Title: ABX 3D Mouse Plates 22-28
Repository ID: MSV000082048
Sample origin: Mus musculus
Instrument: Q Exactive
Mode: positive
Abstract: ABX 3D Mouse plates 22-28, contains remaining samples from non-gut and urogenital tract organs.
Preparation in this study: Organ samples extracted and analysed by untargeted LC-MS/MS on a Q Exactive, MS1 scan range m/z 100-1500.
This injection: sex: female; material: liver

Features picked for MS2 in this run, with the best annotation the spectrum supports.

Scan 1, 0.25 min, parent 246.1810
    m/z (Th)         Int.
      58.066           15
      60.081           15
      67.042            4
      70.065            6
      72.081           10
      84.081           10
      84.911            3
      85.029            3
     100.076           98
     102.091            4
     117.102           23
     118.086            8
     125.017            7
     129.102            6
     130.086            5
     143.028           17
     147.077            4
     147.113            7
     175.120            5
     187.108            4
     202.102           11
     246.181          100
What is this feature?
The ion is C11H24N3O3+. Likely class: Carboxylic acids and derivatives. Estimated probability 1.00.
Possible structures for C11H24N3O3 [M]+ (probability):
  C[N+](C)(C)CC(=O)NCCCCC(N)C(=O)O 0.22
  C[N+](C)(C)CC(=O)NC(CCCCN)C(=O)O (in silico) 0.12
  something else 0.66
Annotated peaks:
  58.066: C3H8N+
  60.081: C3H10N+
  70.065: C4H8N+
  72.081: C4H10N+
  84.081: C5H10N+
  100.076: C5H10NO+
  102.091: C5H12NO+
  117.102: C5H13N2O+
  118.086: C5H12NO2+
  129.102: C6H13N2O+
  130.086: C6H12NO2+
  147.077: C5H11N2O3+ loss of C6H13N
  147.113: C6H15N2O2+ loss of C5H9NO
  246.181: precursor

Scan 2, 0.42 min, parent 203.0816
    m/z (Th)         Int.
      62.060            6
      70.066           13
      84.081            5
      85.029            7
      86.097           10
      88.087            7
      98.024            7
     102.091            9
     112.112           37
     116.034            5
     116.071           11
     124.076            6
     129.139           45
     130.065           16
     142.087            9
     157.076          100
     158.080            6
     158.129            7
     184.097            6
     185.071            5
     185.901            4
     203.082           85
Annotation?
The ion is C11H11N2O2+. Estimated probability 0.99.
Possible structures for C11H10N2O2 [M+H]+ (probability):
  Imino-tryptophan, N=C(Cc1c[nH]c2ccccc12)C(=O)O 0.07
  1,2,3,6-tetrahydropyrrolo[3,2-e]indole-2-carboxylic acid, O=C(O)C1Cc2c(ccc3[nH]ccc23)N1 0.05
  something else 0.88
Annotated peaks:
  85.029: C4H5O2+
  98.024: C4H4NO2+
  130.065: C9H8N+ loss of C2H3NO2
  157.076: C10H9N2+ loss of CH2O2
  185.071: C11H9N2O+ loss of H2O
  203.082: precursor

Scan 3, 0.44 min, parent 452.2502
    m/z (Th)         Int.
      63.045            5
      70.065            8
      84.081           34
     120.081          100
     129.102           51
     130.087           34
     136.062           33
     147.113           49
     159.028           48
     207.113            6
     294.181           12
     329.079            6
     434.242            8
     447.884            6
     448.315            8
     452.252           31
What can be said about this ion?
C21H34N5O6+; most likely C21H33N5O6 as [M+H]+. No structure assigned. Likely class: Polypeptides. Estimated probability 0.96.
Possible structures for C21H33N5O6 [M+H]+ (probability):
  CC(N)C(=O)NC(CO)C(=O)NC(Cc1ccccc1)C(=O)NC(CCCCN)C(=O)O (in silico) 0.22
  something else 0.78
Annotated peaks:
  70.065: C4H8N+
  84.081: C5H10N+
  120.081: C8H10N+
  129.102: C6H13N2O+
  130.087: C6H12NO2+
  136.062: C5H6N5+
  147.113: C6H15N2O2+
  159.028: C4H5N3O4+•
  207.113: C11H15N2O2+
  294.181: C15H24N3O3+
  452.252: precursor

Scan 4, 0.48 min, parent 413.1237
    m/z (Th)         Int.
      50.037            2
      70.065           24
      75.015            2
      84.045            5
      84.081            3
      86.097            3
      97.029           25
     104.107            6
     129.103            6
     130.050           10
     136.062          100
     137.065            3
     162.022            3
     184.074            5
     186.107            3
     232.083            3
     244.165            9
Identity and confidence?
C15H21N6O6S+; most likely C15H20N6O6S as [M+H]+. No structure assigned. Likely class: 5'-deoxyribonucleosides. Estimated probability 0.90.
Possible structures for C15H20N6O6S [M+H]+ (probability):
  CC(=O)NC(CSCC1OC(n2cnc3c(N)ncnc32)C(O)C1O)C(=O)O (in silico) 0.21
  something else 0.79
Annotated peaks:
  70.065: C4H8N+
  84.045: C4H6NO+
  97.029: C5H5O2+
  104.107: C5H14NO+
  129.103: C6H13N2O+
  130.050: C5H8NO3+
  136.062: C5H6N5+

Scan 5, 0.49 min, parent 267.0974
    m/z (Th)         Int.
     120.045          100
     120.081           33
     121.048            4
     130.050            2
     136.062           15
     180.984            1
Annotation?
Aminobenzoyl-glutamate, Nc1ccc(C(=O)NC(CCC(=O)O)C(=O)O)cc1; C12H14N2O5, [M+H]+. No standard was run. Likely class: Carboxylic acids and derivatives. Estimated probability 0.95.
Possible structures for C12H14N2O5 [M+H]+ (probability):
  Aminobenzoyl-glutamate, Nc1ccc(C(=O)NC(CCC(=O)O)C(=O)O)cc1 0.95
  something else 0.05
Annotated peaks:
  120.045: C7H6NO+ from *C(=O)c1ccc(N)cc1
  120.081: C8H10N+

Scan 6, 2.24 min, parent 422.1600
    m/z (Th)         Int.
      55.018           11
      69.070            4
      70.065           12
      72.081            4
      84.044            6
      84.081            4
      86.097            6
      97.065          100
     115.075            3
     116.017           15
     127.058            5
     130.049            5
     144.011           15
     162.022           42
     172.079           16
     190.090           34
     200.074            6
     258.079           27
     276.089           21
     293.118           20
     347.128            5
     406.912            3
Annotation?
C16H28N3O8S+; most likely C16H27N3O8S as [M+H]+. No structure assigned. Likely class: Carboxylic acids and derivatives. Estimated probability 0.93.
Possible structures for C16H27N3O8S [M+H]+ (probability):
  CCCC(CC(=O)O)SCC(NC(=O)CCC(N)C(=O)O)C(=O)NCC(=O)O (in silico) 0.11
  CCC(O)C(CC=O)SCC(NC(=O)CCC(N)C(=O)O)C(=O)NCC(=O)O (in silico) 0.03
  something else 0.86
Annotated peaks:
  55.018: C3H3O+
  69.070: C5H9+
  70.065: C4H8N+
  72.081: C4H10N+
  84.044: C4H6NO+
  86.097: C5H12N+
  97.065: C6H9O+
  116.017: C4H6NOS+
  127.058: C7H11S+
  130.049: C5H8NO3+
  144.011: C5H6NO2S+
  162.022: C5H8NO3S+
  172.079: C8H14NOS+
  190.090: C8H16NO2S+
  200.074: C9H14NO2S+
  258.079: C11H16NO4S+
  276.089: C11H18NO5S+
  293.118: C11H21N2O5S+
  347.128: C14H23N2O6S+ loss of C2H5NO2

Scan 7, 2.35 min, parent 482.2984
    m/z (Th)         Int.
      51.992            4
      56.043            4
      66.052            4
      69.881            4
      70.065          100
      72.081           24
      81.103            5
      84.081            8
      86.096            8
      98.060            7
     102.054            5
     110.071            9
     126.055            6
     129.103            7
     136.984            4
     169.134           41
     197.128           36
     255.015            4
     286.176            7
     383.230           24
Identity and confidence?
C23H40N5O6+; most likely C23H39N5O6 as [M+H]+. No structure assigned. Likely class: Polypeptides. Estimated probability 0.96.
Possible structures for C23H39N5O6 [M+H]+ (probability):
  CC(NC(=O)C(NC(=O)C1CCCN1C(=O)C1CCCN1C(=O)C(N)C(C)C)C(C)C)C(=O)O (in silico) 0.23
  something else 0.77
Annotated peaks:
  70.065: C4H8N+
  72.081: C4H10N+
  84.081: C5H10N+
  86.096: C5H12N+
  98.060: C5H8NO+
  102.054: C4H8NO2+
  110.071: C5H8N3+
  126.055: C6H8NO2+
  129.103: C6H13N2O+
  169.134: C9H17N2O+
  197.128: C10H17N2O2+
  286.176: C13H24N3O4+
  383.230: C18H31N4O5+ loss of C5H9NO

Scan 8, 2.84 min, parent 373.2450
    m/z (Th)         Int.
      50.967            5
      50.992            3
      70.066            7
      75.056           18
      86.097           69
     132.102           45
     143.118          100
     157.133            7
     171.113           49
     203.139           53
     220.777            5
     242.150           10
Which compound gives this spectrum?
C17H33N4O5+; most likely C17H32N4O5 as [M+H]+. No structure assigned. Estimated probability 0.99.
Annotated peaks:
  70.066: C4H8N+
  75.056: C2H7N2O+
  86.097: C5H12N+
  132.102: C6H14NO2+
  143.118: C7H15N2O+
  157.133: C8H17N2O+
  171.113: C8H15N2O2+
  203.139: C9H19N2O3+
  242.150: C11H20N3O3+

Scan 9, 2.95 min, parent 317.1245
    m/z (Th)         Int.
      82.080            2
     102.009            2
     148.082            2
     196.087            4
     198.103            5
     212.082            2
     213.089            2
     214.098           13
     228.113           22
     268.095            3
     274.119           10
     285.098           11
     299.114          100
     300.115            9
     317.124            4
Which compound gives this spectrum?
C15H17N4O4+; most likely C15H16N4O4 as [M+H]+. No structure assigned. Likely class: Pteridines and derivatives. Estimated probability 0.96.
Annotated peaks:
  198.103: C12H12N3+
  214.098: C12H12N3O+
  228.113: C13H14N3O+ loss of C2H3NO3
  274.119: C14H16N3O3+ loss of HNCO
  285.098: C14H13N4O3+ loss of CH4O
  299.114: C15H15N4O3+ loss of H2O
  317.124: precursor

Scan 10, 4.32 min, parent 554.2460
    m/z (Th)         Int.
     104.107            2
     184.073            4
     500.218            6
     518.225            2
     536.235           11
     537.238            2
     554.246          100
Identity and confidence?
Formula only (level 4): C27H33FN7O3P, [M+H]+.

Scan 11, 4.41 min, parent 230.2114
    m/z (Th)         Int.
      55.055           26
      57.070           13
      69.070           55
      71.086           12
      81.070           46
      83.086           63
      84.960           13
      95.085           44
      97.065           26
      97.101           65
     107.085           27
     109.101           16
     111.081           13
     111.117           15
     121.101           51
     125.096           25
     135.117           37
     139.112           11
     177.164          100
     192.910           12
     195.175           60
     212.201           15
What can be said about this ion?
The ion is C13H28NO2+. Likely class: Fatty Acyls. Estimated probability 0.99.
Annotated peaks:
  55.055: C4H7+
  57.070: C4H9+
  69.070: C5H9+
  71.086: C5H11+
  81.070: C6H9+
  83.086: C6H11+
  95.085: C7H11+
  97.065: C6H9O+
  97.101: C7H13+
  107.085: C8H11+
  109.101: C8H13+
  111.081: C7H11O+
  111.117: C8H15+
  121.101: C9H13+
  125.096: C8H13O+
  135.117: C10H15+ loss of C3H13NO2
  177.164: C13H21+ loss of 2 H2O + NH3
  195.175: C13H23O+ loss of H2O + NH3
  212.201: C13H26NO+ loss of H2O

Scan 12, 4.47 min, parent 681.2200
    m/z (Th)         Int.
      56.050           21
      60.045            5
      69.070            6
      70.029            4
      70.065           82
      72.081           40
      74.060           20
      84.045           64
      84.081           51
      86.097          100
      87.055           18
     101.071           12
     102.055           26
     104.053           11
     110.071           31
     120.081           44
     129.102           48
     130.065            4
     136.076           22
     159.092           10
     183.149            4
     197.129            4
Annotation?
Ion C26H42N4O13PS+; neutral C26H41N4O13PS, RDBE 9; structure open.
Annotated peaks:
  56.050: C3H6N+
  60.045: C2H6NO+
  69.070: C5H9+
  70.065: C4H8N+
  72.081: C4H10N+
  74.060: C3H8NO+
  84.045: C4H6NO+
  84.081: C5H10N+
  86.097: C5H12N+
  87.055: C3H7N2O+
  101.071: C4H9N2O+
  102.055: C4H8NO2+
  104.053: C4H10NS+
  110.071: C5H8N3+
  120.081: C8H10N+
  129.102: C6H13N2O+
  136.076: C8H10NO+
  159.092: C10H11N2+
  183.149: C10H19N2O+
  197.129: C10H17N2O2+

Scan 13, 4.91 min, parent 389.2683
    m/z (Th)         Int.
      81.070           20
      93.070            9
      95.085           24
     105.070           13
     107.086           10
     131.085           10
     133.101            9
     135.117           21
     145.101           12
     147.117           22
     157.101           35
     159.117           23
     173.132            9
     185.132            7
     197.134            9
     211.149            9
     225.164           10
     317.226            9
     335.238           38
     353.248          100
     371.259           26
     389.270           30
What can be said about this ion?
The ion is C24H37O4+. Likely class: Steroids and steroid derivatives. Estimated probability 1.00.
Possible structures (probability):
  CC(CCC(=O)O)C1CCC2C3C(=O)C(O)C4CC(O)CCC4(C)C3CCC12C as [M+H-H2O]+ 0.30
  9(11),(5beta)-Cholenic acid-3alpha-ol-12-one, CC(CCC(=O)O)C1CCC2C3CCC4CC(O)CCC4(C)C3=CC(=O)C12C as [M+H]+ 0.07
  3beta-Hydroxy-11-oxo-5beta-chol-8-en-24-oic Acid, CC(CCC(=O)O)C1CCC2C3=C(C(=O)CC21C)C1(C)CCC(O)CC1CC3 as [M+H]+ 0.05
  3,6-Diketocholanic acid, CC(CCC(=O)O)C1CCC2C3CC(=O)C4CC(=O)CCC4(C)C3CCC12C as [M+H]+ 0.04
  something else 0.54
Annotated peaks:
  81.070: C6H9+
  93.070: C7H9+
  95.085: C7H11+
  105.070: C8H9+
  107.086: C8H11+
  131.085: C10H11+
  133.101: C10H13+
  135.117: C10H15+
  145.101: C11H13+
  147.117: C11H15+
  157.101: C12H13+
  159.117: C12H15+
  173.132: C13H17+
  185.132: C14H17+
  211.149: C16H19+
  225.164: C17H21+
  317.226: C24H29+ loss of H8O4
  335.238: C24H31O+ loss of 3 H2O
  353.248: C24H33O2+ loss of 2 H2O
  371.259: C24H35O3+ loss of H2O
  389.270: precursor

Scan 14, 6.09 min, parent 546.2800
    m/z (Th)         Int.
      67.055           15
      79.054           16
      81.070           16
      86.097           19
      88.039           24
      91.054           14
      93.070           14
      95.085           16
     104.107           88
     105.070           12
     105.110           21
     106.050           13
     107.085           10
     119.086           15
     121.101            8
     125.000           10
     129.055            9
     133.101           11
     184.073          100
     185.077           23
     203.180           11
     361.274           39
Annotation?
The ion is C24H46NNaO9P+. Likely class: Glycerophospholipids. This ion alone may not settle the call. Estimated probability 0.97.
Annotated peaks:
  67.055: C5H7+
  79.054: C6H7+
  81.070: C6H9+
  86.097: C5H12N+
  88.039: C3H6NO2+
  91.054: C7H7+
  93.070: C7H9+
  95.085: C7H11+
  104.107: C5H14NO+
  105.070: C8H9+
  106.050: C3H8NO3+
  107.085: C8H11+
  119.086: C9H11+
  121.101: C9H13+
  129.055: C6H9O3+
  133.101: C10H13+
  203.180: C15H23+
  361.274: C23H37O3+

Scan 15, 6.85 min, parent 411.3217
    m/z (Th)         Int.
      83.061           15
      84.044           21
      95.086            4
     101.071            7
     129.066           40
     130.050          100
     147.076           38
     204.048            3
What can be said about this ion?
C23H43N2O4+; most likely C23H42N2O4 as [M+H]+. No structure assigned. Likely class: Carboxylic acids and derivatives. Estimated probability 0.97.
Annotated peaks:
  83.061: C4H7N2+
  84.044: C4H6NO+
  101.071: C4H9N2O+
  129.066: C5H9N2O2+
  130.050: C5H8NO3+
  147.076: C5H11N2O3+

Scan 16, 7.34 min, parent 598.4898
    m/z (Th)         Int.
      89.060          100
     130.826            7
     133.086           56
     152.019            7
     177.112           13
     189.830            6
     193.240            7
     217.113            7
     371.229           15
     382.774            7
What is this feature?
C31H68NO9+; most likely C31H64O9 as [M+NH4]+. No structure assigned. Estimated probability 0.90.
Possible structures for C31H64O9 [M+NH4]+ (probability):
  CCCCCCCCCCCCCCCOCCOCCOCCOCCOCCOCCOCCOCCO 0.26
  CCCCCCCCCCCCCC(C)OCCOCCOCCOCCOCCOCCOCCOCCO (in silico) 0.05
  CC(C)CCCC(C)CCCC(C)CCOCCOCCOCCOCCOCCOCCOCCOCCO 0.04
  something else 0.65
Annotated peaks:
  152.019: C3H6NO6+
  371.229: C16H35O9+

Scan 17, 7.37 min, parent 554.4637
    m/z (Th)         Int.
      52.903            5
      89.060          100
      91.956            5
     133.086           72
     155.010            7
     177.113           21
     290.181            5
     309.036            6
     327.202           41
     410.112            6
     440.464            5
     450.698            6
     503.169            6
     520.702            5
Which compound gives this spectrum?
C29H64NO8+; most likely C29H60O8 as [M+NH4]+. No structure assigned. Estimated probability 0.97.
Possible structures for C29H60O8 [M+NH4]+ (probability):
  CCCCCCCCCCCCCCCOCCOCCOCCOCCOCCOCCOCCO 0.24
  CCCCCCCCCCCCCC(C)OCCOCCOCCOCCOCCOCCOCCO (in silico) 0.06
  something else 0.70
Annotated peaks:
  327.202: C14H31O8+
